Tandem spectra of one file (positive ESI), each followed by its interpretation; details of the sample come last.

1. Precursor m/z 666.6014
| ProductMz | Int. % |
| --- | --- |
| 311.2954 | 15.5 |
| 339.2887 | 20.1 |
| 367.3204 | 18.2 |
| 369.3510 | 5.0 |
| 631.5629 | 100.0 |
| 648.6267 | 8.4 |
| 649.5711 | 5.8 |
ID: Fragments are those of a diacylglycerol. Mass fits DG 18:1_20:1, C41H76O5, as [M+NH4]+. Double-bond positions are not determined. Elutes at 8.6 min.
Assigned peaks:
  631.5629 C41H75O4+
  367.3204 C23H43O3+
  339.2887 C21H39O3+
  311.2954 C20H39O2+

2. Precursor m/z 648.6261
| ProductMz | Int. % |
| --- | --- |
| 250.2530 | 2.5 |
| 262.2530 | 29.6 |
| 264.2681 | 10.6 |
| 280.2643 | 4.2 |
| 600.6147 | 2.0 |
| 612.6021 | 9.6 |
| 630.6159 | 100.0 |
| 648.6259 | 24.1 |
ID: Likely formula C42H81NO3 ([M+H]+, ion C42H82NO3+). Class: Sphingolipids. Elutes at 8.6 min.
Assigned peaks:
  648.6259 C42H82NO3+ precursor
  630.6159 C42H80NO2+
  280.2643 C18H34NO+
  264.2681 C18H34N+
  262.2530 C18H32N+

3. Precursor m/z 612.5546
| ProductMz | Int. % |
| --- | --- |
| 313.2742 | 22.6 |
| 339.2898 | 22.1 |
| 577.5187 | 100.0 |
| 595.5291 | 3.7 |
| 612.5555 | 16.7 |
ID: Likely formula C37H70O5 ([M+NH4]+, ion C37H74NO5+). Class: Glycerolipids. Elutes at 8.1 min.
Assigned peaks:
  612.5555 C37H74NO5+ precursor
  577.5187 C37H69O4+
  339.2898 C21H39O3+
  313.2742 C19H37O3+

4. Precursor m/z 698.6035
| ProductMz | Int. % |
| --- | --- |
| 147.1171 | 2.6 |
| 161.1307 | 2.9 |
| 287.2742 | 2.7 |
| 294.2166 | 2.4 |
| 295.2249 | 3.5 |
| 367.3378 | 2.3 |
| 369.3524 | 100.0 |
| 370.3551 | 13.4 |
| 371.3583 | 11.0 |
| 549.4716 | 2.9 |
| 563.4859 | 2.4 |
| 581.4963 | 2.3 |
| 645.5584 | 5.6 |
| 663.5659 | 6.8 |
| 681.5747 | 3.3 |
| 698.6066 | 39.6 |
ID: Likely formula C45H76O4 ([M+NH4]+, ion C45H80NO4+). Class: Steroids and steroid derivatives. Elutes at 8.8 min.
Assigned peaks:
  698.6066 C45H80NO4+ precursor
  645.5584 C45H73O2+
  369.3524 C27H45+

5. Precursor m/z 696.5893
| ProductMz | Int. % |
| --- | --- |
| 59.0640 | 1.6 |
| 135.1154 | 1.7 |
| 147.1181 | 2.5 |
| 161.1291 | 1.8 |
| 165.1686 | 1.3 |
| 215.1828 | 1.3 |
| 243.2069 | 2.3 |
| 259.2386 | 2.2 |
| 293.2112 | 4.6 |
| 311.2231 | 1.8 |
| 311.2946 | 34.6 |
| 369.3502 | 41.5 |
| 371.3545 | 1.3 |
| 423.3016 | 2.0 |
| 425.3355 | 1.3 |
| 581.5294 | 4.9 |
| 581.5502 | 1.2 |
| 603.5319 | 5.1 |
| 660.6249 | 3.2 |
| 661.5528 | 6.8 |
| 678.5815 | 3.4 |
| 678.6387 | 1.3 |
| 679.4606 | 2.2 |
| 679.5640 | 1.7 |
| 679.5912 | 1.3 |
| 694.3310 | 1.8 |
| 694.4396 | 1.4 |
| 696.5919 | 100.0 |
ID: Composition C45H78NO4+; not identified further. Class: Steroids and steroid derivatives. Elutes at 8.2 min.
Assigned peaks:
  696.5919 C45H78NO4+ precursor
  679.5640 C45H75O4+
  678.5815 C45H76NO3+
  661.5528 C45H73O3+
  603.5319 C39H71O4+
  581.5294 C40H69O2+
  369.3502 C27H45+
  311.2946 C20H39O2+
  311.2231 C18H31O4+
  293.2112 C18H29O3+

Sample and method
Organism or sample type: Homo sapiens
Study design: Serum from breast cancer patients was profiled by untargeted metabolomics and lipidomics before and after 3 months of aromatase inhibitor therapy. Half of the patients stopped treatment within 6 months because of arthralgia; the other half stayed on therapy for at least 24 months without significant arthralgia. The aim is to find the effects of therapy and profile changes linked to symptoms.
Time: baseline
Method: positive mode
Clinical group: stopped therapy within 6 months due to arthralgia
Material: serum
Treatment: before aromatase inhibitor therapy
Project: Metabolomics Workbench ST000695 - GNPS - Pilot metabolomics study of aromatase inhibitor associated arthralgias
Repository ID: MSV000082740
